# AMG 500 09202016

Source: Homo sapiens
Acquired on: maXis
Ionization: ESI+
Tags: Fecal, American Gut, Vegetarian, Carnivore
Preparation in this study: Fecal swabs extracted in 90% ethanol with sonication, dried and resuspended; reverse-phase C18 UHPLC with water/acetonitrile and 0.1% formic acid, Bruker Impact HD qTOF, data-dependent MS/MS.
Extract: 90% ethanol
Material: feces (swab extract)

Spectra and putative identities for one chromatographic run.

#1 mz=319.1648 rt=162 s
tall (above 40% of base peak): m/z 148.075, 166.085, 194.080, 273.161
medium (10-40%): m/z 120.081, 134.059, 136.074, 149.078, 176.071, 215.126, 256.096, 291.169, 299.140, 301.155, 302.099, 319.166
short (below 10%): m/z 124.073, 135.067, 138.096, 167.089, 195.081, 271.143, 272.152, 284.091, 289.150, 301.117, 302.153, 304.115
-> Likely formula C17H22N2O4 ([M+H]+, ion C17H23N2O4+). Confidence 0.92.
Peaks: m/z 120.081 C8H10N+ | m/z 134.059 C8H8NO+ | m/z 136.074 C8H10NO+ | m/z 148.075 C9H10NO+ | m/z 166.085 C9H12NO2+ | m/z 194.080 C10H12NO3+ | m/z 215.126 C11H19O4+ | m/z 271.143 C16H19N2O2+ (loss of CH4O2) | m/z 291.169 C16H23N2O3+ (loss of CO) | m/z 319.166 C17H23N2O4+ precursor

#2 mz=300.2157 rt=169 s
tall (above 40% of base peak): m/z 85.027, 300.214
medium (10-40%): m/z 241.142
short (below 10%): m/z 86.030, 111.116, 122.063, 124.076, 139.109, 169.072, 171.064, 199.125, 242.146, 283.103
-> acylcarnitine; CAR 9:1; C16H29NO4; [M+H]+. The chain is known only by its carbons and double bonds.
Peaks: m/z 85.027 C4H5O2+ | m/z 111.116 C8H15+ | m/z 171.064 C8H11O4+ | m/z 241.142 C13H21O4+ (loss of C3H9N) | m/z 300.214 C16H30NO4+ precursor

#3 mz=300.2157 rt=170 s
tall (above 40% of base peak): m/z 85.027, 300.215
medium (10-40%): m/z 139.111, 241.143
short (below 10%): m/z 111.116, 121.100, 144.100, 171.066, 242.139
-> acylcarnitine; CAR 9:1; C16H29NO4; [M+H]+.
Peaks: m/z 85.027 C4H5O2+ | m/z 111.116 C8H15+ | m/z 121.100 C9H13+ | m/z 139.111 C9H15O+ | m/z 144.100 C7H14NO2+ | m/z 241.143 C13H21O4+ (loss of C3H9N) | m/z 300.215 C16H30NO4+ precursor

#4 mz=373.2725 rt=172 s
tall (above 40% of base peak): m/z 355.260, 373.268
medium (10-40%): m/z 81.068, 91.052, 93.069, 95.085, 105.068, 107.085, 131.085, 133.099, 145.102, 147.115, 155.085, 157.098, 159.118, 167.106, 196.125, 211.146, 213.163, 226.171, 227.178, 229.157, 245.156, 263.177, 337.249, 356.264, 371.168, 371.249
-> Ion formula C24H37O3+; adduct and structure open. Class: Steroids and steroid derivatives. Confidence 1.00.
Peaks: m/z 93.069 C7H9+ | m/z 95.085 C7H11+ | m/z 105.068 C8H9+ | m/z 107.085 C8H11+ | m/z 131.085 C10H11+ | m/z 167.106 C10H15O2+ | m/z 211.146 C16H19+ | m/z 213.163 C16H21+ | m/z 226.171 C17H22+• | m/z 227.178 C17H23+ | m/z 229.157 C16H21O+ | m/z 337.249 C24H33O+ (loss of 2 H2O) | m/z 355.260 C24H35O2+ (loss of H2O) | m/z 373.268 C24H37O3+ precursor

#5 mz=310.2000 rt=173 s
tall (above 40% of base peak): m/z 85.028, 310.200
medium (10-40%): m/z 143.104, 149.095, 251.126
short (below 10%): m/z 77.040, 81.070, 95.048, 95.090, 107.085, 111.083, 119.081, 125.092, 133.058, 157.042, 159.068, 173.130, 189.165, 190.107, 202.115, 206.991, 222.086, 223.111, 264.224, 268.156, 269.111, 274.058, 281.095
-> Ion formula C17H28NO4+; adduct and structure open. Class: Fatty Acyls. Confidence 0.98.
Peaks: m/z 81.070 C6H9+ | m/z 85.028 C4H5O2+ | m/z 95.048 C6H7O+ | m/z 107.085 C8H11+ | m/z 149.095 C10H13O+ | m/z 159.068 C10H9NO+• | m/z 173.130 C13H17+ | m/z 222.086 C12H14O4+• | m/z 251.126 C14H19O4+ (loss of C3H9N) | m/z 310.200 C17H28NO4+ precursor

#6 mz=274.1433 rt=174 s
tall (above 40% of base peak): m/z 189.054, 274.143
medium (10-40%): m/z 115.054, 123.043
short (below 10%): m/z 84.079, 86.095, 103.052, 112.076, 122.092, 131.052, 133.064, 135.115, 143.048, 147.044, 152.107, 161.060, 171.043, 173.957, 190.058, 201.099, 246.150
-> Ion formula C16H20NO3+; adduct and structure open. Confidence 1.00.
Peaks: m/z 84.079 C5H10N+ | m/z 115.054 C9H7+ | m/z 123.043 C7H7O2+ | m/z 133.064 C9H9O+ | m/z 135.115 C10H15+ | m/z 143.048 C10H7O+ | m/z 147.044 C9H7O2+ | m/z 171.043 C11H7O2+ | m/z 189.054 C11H9O3+ (loss of C5H11N) | m/z 274.143 C16H20NO3+ precursor

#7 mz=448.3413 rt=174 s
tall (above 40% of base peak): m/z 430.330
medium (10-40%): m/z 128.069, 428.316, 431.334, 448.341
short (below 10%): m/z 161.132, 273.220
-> Ion formula C27H46NO4+; adduct and structure open. Class: Steroids and steroid derivatives. Confidence 1.00.
Peaks: m/z 128.069 C6H10NO2+ | m/z 161.132 C12H17+ | m/z 273.220 C19H29O+ | m/z 430.330 C27H44NO3+ (loss of H2O) | m/z 448.341 C27H46NO4+ precursor

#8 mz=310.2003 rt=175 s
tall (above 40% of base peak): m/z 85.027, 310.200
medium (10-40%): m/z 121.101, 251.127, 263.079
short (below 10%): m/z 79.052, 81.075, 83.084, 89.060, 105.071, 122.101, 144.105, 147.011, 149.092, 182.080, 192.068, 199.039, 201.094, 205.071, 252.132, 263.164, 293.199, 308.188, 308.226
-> Ion formula C17H28NO4+; adduct and structure open. Class: Fatty Acyls. Confidence 0.99.
Peaks: m/z 85.027 C4H5O2+ | m/z 121.101 C9H13+ | m/z 182.080 C9H12NO3+ | m/z 251.127 C14H19O4+ (loss of C3H9N) | m/z 263.164 C16H23O3+ (loss of CH5NO) | m/z 310.200 C17H28NO4+ precursor

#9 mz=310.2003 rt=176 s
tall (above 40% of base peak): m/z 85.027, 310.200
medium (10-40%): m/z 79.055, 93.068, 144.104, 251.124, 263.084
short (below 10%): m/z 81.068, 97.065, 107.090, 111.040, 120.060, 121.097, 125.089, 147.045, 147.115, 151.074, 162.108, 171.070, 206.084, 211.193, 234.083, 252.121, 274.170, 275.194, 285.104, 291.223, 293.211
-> Ion formula C17H28NO4+; adduct and structure open. Class: Fatty Acyls. Confidence 0.99.
Peaks: m/z 85.027 C4H5O2+ | m/z 147.115 C11H15+ | m/z 151.074 C9H11O2+ | m/z 251.124 C14H19O4+ (loss of C3H9N) | m/z 252.121 C13H18NO4+ (loss of C4H10) | m/z 310.200 C17H28NO4+ precursor

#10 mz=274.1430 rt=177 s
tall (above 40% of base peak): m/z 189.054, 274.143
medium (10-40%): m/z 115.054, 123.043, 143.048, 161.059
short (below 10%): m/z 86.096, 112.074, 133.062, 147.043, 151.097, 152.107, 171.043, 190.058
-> Ion formula C16H20NO3+; adduct and structure open. Confidence 1.00.
Peaks: m/z 86.096 C5H12N+ | m/z 112.074 C6H10NO+ | m/z 115.054 C9H7+ | m/z 123.043 C7H7O2+ | m/z 143.048 C10H7O+ | m/z 147.043 C9H7O2+ | m/z 161.059 C10H9O2+ | m/z 171.043 C11H7O2+ | m/z 189.054 C11H9O3+ (loss of C5H11N) | m/z 274.143 C16H20NO3+ precursor

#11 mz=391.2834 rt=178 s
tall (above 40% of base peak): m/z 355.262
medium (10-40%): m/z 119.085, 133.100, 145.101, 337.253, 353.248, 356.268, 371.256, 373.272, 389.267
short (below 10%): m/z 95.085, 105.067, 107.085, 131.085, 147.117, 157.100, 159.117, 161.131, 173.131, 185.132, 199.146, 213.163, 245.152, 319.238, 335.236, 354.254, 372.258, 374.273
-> Ion formula C24H39O4+; adduct and structure open. Class: Steroids and steroid derivatives. Confidence 1.00.
Peaks: m/z 95.085 C7H11+ | m/z 107.085 C8H11+ | m/z 119.085 C9H11+ | m/z 131.085 C10H11+ | m/z 133.100 C10H13+ | m/z 145.101 C11H13+ | m/z 157.100 C12H13+ | m/z 161.131 C12H17+ | m/z 173.131 C13H17+ | m/z 185.132 C14H17+ | m/z 199.146 C15H19+ | m/z 213.163 C16H21+ | m/z 245.152 C16H21O2+ | m/z 319.238 C24H31+ (loss of H8O4) | m/z 355.262 C24H35O2+ (loss of 2 H2O) | m/z 373.272 C24H37O3+ (loss of H2O)

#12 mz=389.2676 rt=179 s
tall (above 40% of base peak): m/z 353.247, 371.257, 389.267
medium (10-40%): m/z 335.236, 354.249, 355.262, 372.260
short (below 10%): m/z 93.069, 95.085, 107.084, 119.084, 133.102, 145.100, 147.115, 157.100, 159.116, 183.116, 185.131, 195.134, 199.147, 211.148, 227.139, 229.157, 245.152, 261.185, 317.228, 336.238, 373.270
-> Ion formula C24H37O4+; adduct and structure open. Class: Steroids and steroid derivatives. Confidence 1.00.
Peaks: m/z 93.069 C7H9+ | m/z 95.085 C7H11+ | m/z 107.084 C8H11+ | m/z 119.084 C9H11+ | m/z 145.100 C11H13+ | m/z 147.115 C11H15+ | m/z 157.100 C12H13+ | m/z 159.116 C12H15+ | m/z 183.116 C14H15+ | m/z 185.131 C14H17+ | m/z 199.147 C15H19+ | m/z 229.157 C16H21O+ | m/z 245.152 C16H21O2+ | m/z 335.236 C24H31O+ (loss of 3 H2O) | m/z 353.247 C24H33O2+ (loss of 2 H2O) | m/z 371.257 C24H35O3+ (loss of H2O) | m/z 389.267 C24H37O4+ precursor

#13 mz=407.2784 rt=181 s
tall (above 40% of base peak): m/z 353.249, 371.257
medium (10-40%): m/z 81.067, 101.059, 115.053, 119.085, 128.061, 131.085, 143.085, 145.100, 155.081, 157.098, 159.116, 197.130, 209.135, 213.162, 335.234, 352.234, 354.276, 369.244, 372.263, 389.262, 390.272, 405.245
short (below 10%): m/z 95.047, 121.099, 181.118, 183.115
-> Ion formula C24H39O5+; adduct and structure open. Class: Steroids and steroid derivatives. Confidence 1.00.
Peaks: m/z 95.047 C6H7O+ | m/z 101.059 C5H9O2+ | m/z 115.053 C9H7+ | m/z 119.085 C9H11+ | m/z 121.099 C9H13+ | m/z 128.061 C10H8+• | m/z 131.085 C10H11+ | m/z 143.085 C11H11+ | m/z 145.100 C11H13+ | m/z 159.116 C12H15+ | m/z 183.115 C14H15+ | m/z 209.135 C9H21O5+ | m/z 213.162 C16H21+ | m/z 335.234 C24H31O+ (loss of H8O4) | m/z 371.257 C24H35O3+ (loss of 2 H2O) | m/z 390.272 C24H38O4+•
Chance of each structure for C24H38O5 [M+H]+: 7-Ketodeoxycholic acid, CC(CCC(=O)O)C1CCC2C3C(=O)CC4CC(O)CCC4(C)C3CC(O)C12C 7% | 3alpha,12beta-Dihydroxy-11-oxo-5beta-cholan-24-oic Acid, CC(CCC(=O)O)C1CCC2C3CCC4CC(O)CCC4(C)C3C(=O)C(O)C12C 4% | 3-alpha-7-beta-12-keto, CC(CCC(=O)O)C1CCC2C3C(O)CC4CC(O)CCC4(C)C3CC(=O)C12C 4% | not listed 85%

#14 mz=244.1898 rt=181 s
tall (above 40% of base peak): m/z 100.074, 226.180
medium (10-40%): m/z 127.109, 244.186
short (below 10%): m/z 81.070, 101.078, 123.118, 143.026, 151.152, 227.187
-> Likely formula C13H25NO3 ([M+H]+, ion C13H26NO3+). Class: Fatty Acyls. Confidence 0.97.
Peaks: m/z 100.074 C5H10NO+ | m/z 244.186 C13H26NO3+ precursor
Chance of each structure for C13H25NO3 [M+H]+: 5-(octanoylamino)pentanoic acid, CCCCCCCC(=O)NCCCCC(=O)O (in silico) 13% | not listed 87%

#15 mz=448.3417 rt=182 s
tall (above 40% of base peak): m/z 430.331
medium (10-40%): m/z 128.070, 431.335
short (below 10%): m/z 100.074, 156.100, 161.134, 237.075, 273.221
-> Ion formula C27H46NO4+; adduct and structure open. Class: Steroids and steroid derivatives. Confidence 1.00.
Peaks: m/z 100.074 C5H10NO+ | m/z 128.070 C6H10NO2+ | m/z 156.100 C8H14NO2+ | m/z 430.331 C27H44NO3+ (loss of H2O)

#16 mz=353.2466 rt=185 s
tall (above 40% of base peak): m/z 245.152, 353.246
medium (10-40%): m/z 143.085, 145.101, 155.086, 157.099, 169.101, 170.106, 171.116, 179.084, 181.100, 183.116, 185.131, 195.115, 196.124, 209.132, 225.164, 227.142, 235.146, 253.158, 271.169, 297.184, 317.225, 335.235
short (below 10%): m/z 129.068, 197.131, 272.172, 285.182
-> Ion formula C24H33O2+; adduct and structure open. Class: Steroids and steroid derivatives. Possibly formed in the source. Confidence 1.00.
Peaks: m/z 129.068 C10H9+ | m/z 143.085 C11H11+ | m/z 145.101 C11H13+ | m/z 171.116 C13H15+ | m/z 179.084 C14H11+ | m/z 181.100 C14H13+ | m/z 183.116 C14H15+ | m/z 185.131 C14H17+ | m/z 195.115 C15H15+ | m/z 196.124 C15H16+• | m/z 197.131 C15H17+ | m/z 209.132 C16H17+ | m/z 227.142 C16H19O+ | m/z 235.146 C18H19+ | m/z 245.152 C16H21O2+ | m/z 253.158 C18H21O+ | m/z 271.169 C18H23O2+ (loss of C6H10) | m/z 285.182 C19H25O2+ (loss of C5H8) | m/z 297.184 C20H25O2+ (loss of C4H8) | m/z 317.225 C24H29+ (loss of 2 H2O) | m/z 335.235 C24H31O+ (loss of H2O) | m/z 353.246 C24H33O2+ precursor

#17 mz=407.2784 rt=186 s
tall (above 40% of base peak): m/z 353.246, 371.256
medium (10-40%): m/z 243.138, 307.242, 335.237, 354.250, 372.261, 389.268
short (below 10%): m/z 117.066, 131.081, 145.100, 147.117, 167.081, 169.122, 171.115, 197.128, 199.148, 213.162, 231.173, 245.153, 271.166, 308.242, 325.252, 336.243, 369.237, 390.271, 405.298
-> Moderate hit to 3-alpha-7-beta-12-keto, CC(CCC(=O)O)C1CCC2C3C(O)CC4CC(O)CCC4(C)C3CC(=O)C12C; C24H38O5 as [M+H]+. The formula is firmer than the structure. Compound class: Lipids and lipid-like molecules > Steroids and steroid derivatives.
Peaks: m/z 145.100 C11H13+ | m/z 147.117 C11H15+ | m/z 171.115 C13H15+ | m/z 213.162 C16H21+ | m/z 231.173 C16H23O+ | m/z 245.153 C16H21O2+ | m/z 307.242 C23H31+ | m/z 325.252 C23H33O+ (loss of CH6O4) | m/z 353.246 C24H33O2+ (loss of 3 H2O) | m/z 371.256 C24H35O3+ (loss of 2 H2O) | m/z 389.268 C24H37O4+ (loss of H2O)

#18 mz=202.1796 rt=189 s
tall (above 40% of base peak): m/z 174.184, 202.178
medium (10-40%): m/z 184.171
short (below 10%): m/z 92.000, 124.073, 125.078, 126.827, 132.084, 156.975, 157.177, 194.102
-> Ion formula C11H24NO2+; adduct and structure open. Confidence 0.99.
Peaks: m/z 174.184 C10H24NO+ (loss of CO) | m/z 202.178 C11H24NO2+ precursor

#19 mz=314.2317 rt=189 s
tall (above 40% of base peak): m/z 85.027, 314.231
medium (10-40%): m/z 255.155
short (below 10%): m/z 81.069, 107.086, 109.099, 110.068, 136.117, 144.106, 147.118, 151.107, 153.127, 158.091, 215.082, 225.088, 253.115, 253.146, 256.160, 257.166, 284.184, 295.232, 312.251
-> Ion formula C17H32NO4+; adduct and structure open. Class: Fatty Acyls. Confidence 0.99.
Peaks: m/z 81.069 C6H9+ | m/z 85.027 C4H5O2+ | m/z 107.086 C8H11+ | m/z 153.127 C10H17O+ | m/z 284.184 C15H26NO4+ (loss of C2H6) | m/z 314.231 C17H32NO4+ precursor

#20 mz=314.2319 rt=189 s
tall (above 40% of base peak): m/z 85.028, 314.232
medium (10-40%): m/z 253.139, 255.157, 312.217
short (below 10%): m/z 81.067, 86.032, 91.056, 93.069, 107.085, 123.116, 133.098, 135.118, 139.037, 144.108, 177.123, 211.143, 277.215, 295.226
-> Ion formula C17H32NO4+; adduct and structure open. Class: Fatty Acyls. Confidence 0.98.
Peaks: m/z 85.028 C4H5O2+ | m/z 93.069 C7H9+ | m/z 107.085 C8H11+ | m/z 123.116 C9H15+ | m/z 255.157 C14H23O4+ (loss of C3H9N) | m/z 314.232 C17H32NO4+ precursor

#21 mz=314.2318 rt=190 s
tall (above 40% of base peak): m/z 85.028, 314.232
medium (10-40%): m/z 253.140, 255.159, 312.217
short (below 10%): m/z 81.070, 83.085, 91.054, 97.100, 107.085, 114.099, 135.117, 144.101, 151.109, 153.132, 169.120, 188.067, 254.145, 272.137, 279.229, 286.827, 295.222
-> [M+H]+ of CAR 10:1, C17H31NO4 (rule-based lipid annotation).
Peaks: m/z 81.070 C6H9+ | m/z 83.085 C6H11+ | m/z 85.028 C4H5O2+ | m/z 91.054 C7H7+ | m/z 97.100 C7H13+ | m/z 107.085 C8H11+ | m/z 144.101 C7H14NO2+ | m/z 255.159 C14H23O4+ (loss of C3H9N) | m/z 314.232 C17H32NO4+ precursor

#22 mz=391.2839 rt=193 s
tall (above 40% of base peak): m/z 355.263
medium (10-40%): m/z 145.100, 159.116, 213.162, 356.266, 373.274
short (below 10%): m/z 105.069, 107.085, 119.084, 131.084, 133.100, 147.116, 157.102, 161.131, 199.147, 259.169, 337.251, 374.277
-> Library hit: cholic acid; C24H40O5; [M+H-H2O]+; CC(CCC(=O)O)C1CCC2C3C(O)CC4CC(O)CCC4(C)C3CC(O)C12C. Ambiguous: Muricholic acid (CC(CCC(=O)O)C1CCC2C3C(O)C(O)C4CC(O)CCC4(C)C3CCC12C) fits too. Compound class: Lipids and lipid-like molecules > Steroids and steroid derivatives.
Peaks: m/z 105.069 C8H9+ | m/z 107.085 C8H11+ | m/z 119.084 C9H11+ | m/z 131.084 C10H11+ | m/z 133.100 C10H13+ | m/z 145.100 C11H13+ | m/z 147.116 C11H15+ | m/z 159.116 C12H15+ | m/z 161.131 C12H17+ | m/z 199.147 C15H19+ | m/z 213.162 C16H21+ | m/z 337.251 C24H33O+ (loss of 3 H2O)
